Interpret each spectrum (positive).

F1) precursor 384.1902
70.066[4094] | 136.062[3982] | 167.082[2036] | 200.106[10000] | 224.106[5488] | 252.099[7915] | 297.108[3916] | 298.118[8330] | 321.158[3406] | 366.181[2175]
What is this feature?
Likely formula C21H25N3O4 ([M+H]+, ion C21H26N3O4+). RT = 503 s

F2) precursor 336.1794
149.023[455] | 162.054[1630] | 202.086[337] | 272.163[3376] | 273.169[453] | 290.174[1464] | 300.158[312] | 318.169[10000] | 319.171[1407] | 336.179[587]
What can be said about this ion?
Likely formula C18H25NO5 ([M+H]+, ion C18H26NO5+). RT = 504 s

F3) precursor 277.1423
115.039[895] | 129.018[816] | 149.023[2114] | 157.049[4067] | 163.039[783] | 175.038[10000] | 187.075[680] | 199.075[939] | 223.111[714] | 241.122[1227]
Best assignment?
Ion formula C16H21O4+; adduct and structure open. RT = 506 s

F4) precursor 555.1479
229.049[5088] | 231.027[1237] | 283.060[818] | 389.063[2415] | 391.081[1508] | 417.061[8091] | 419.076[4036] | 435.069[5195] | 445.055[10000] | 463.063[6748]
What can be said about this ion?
Unknown. RT = 506 s

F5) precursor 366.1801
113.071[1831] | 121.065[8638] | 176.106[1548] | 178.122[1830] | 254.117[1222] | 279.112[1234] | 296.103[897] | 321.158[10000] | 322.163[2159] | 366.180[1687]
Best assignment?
Likely formula C21H23N3O3 ([M+H]+, ion C21H24N3O3+). RT = 508 s.
Ranked candidates for C21H23N3O3 [M+H]+: 0.21 Brevianamide C, CC(C)C1CC23CCCN2C(=O)C1(C=C1Nc2ccccc2C1=O)NC3=O; 0.08 Brevianamide D, CC(C)C1CC2(C=C3Nc4ccccc4C3=O)NC(=O)C13CCCN3C2=O; 0.07 Brevianamide A, CC1(C)C2CC34CCCN3C(=O)C2(CC12Nc1ccccc1C2=O)N=C4O; 0.64 other

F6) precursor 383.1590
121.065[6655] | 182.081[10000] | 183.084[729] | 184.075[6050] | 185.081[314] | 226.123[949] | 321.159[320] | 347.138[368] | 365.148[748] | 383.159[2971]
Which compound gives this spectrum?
Best formula C21H22N2O5 as [M+H]+; not identified further. RT = 508 s

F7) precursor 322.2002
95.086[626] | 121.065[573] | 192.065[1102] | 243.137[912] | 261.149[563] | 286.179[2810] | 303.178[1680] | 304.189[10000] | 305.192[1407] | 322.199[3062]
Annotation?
Likely formula C18H27NO4 ([M+H]+, ion C18H28NO4+). RT = 509 s

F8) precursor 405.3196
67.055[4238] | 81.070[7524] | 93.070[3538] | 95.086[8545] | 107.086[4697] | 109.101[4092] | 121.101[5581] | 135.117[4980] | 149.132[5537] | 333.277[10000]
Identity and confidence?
Likely formula C22H44O6 ([M+H]+, ion C22H45O6+). RT = 510 s.
Ranked candidates for C22H44O6 [M+H]+: 0.11 3,5,10,14,15-pentahydroxy-12,16-dimethylicosan-2-one, CCCCC(C)C(O)C(O)CC(C)CC(O)CCCCC(O)CC(O)C(C)=O; 0.06 9,10,12,13-tetrahydroxydocosanoic acid, CCCCCCCCCC(O)C(O)CC(O)C(O)CCCCCCCC(=O)O; 0.05 CCCCCCCC(O)C(O)CCC(O)C(O)CCCCCCCCC(=O)O (in silico); 0.78 other

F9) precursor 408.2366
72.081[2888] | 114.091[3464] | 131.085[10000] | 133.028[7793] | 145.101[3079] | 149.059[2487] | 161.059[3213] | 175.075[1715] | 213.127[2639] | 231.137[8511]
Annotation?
Likely formula C22H33NO6 ([M+H]+, ion C22H34NO6+). Class: Naphthofurans. RT = 514 s.
Ranked candidates for C22H33NO6 [M+H]+: 0.46 Berkedrimane B, CC(=O)NC(C(=O)OC1CCC(C)(C)C2CC=C3C(=O)OCC3(O)C12C)C(C)C; 0.08 Minioluteumide D, CC(=O)NC(C(=O)OC1CCC(C)(C)C2CC(O)C3=C(COC3=O)C12C)C(C)C; 0.46 other

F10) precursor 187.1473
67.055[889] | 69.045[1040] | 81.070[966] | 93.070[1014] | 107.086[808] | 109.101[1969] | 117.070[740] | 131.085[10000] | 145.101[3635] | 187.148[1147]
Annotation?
Ion formula C14H19+; adduct and structure open. RT = 517 s

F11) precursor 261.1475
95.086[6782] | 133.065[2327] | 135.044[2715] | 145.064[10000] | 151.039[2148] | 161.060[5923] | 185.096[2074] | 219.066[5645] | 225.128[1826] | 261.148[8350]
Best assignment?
Ion formula C16H21O3+; adduct and structure open. RT = 517 s

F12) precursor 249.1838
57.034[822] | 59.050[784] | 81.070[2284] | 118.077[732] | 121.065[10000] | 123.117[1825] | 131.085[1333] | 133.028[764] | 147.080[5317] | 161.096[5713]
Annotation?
Ion formula C16H25O2+; adduct and structure open. RT = 521 s

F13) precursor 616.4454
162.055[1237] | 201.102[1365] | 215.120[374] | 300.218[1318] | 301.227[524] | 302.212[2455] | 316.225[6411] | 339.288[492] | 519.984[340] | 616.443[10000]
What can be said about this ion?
No confident match or formula. RT = 526 s

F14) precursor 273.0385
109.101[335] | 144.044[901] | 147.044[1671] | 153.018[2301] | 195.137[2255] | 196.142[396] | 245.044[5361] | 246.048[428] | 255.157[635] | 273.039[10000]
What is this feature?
Ion formula C14H9O6+; adduct and structure open. RT = 526 s

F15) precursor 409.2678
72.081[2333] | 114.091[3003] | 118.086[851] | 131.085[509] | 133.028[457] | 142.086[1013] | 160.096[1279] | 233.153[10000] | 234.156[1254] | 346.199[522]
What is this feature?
Likely formula C22H33NO5 ([M+NH4]+, ion C22H37N2O5+). RT = 528 s.
Ranked candidates for C22H33NO5 [M+NH4]+: 0.24 Purpuride, CC(=O)NC(C(=O)OC1CCC(C)(C)C2CCC3=C(COC3=O)C12C)C(C)C; 0.76 other

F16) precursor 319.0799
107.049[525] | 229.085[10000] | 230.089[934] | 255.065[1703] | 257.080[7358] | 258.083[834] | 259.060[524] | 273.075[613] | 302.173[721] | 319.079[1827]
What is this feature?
Likely formula C16H14O7 ([M+H]+, ion C16H15O7+). RT = 528 s

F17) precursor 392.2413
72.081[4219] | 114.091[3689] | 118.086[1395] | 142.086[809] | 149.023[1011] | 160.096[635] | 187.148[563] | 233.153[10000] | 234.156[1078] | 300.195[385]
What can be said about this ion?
Berkedrimane A, C22H33NO5, [M+H]+, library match (level 2). SMILES CC(C)C(NC(C)=O)C(=O)OC1CCC(C)(C)C2CC=C3C(=O)OCC3C12C The isomer Purpuride (CC(=O)NC(C(=O)OC1CCC(C)(C)C2CCC3=C(COC3=O)C12C)C(C)C) fits about as well. RT = 528 s

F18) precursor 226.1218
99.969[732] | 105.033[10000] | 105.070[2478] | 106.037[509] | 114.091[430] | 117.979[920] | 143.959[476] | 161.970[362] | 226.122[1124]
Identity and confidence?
Ion formula C15H16NO+; adduct and structure open. Class: Benzene and substituted derivatives. RT = 529 s

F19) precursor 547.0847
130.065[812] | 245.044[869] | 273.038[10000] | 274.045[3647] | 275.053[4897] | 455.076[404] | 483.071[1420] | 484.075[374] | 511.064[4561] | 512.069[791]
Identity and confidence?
Likely formula C28H18O12 ([M+H]+, ion C28H19O12+). RT = 530 s.
Ranked candidates for C28H18O12 [M+H]+: 0.18 Ustilaginoidin C, O=c1cc(CO)oc2cc3c(-c4c(O)cc(O)c5c(O)c6c(=O)cc(CO)oc6cc45)c(O)cc(O)c3c(O)c12; 0.03 Cc1cc(=O)c2c(O)c3c(O)c(O)c(O)c(-c4c(O)cc(O)c5c(O)c6c(=O)cc(CO)oc6cc45)c3cc2o1 (in silico); 0.79 other

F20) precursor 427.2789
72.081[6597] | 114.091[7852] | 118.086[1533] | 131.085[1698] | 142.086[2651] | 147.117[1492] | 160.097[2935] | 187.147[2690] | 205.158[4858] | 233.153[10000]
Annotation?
Level 3: related to the [M+NH4]+ ion of Purpuride, CC(=O)NC(C(=O)OC1CCC(C)(C)C2CCC3=C(COC3=O)C12C)C(C)C, with +H2O (+18.0106 Da). That gives C22H39N2O6+. The link is tentative. RT = 530 s

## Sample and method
The study covers: Bacteria, Fungi
Instrument: Q Exactive Plus
Setting: high humidity chamber (94% relative humidity)
Material: building material coupon swab
Study: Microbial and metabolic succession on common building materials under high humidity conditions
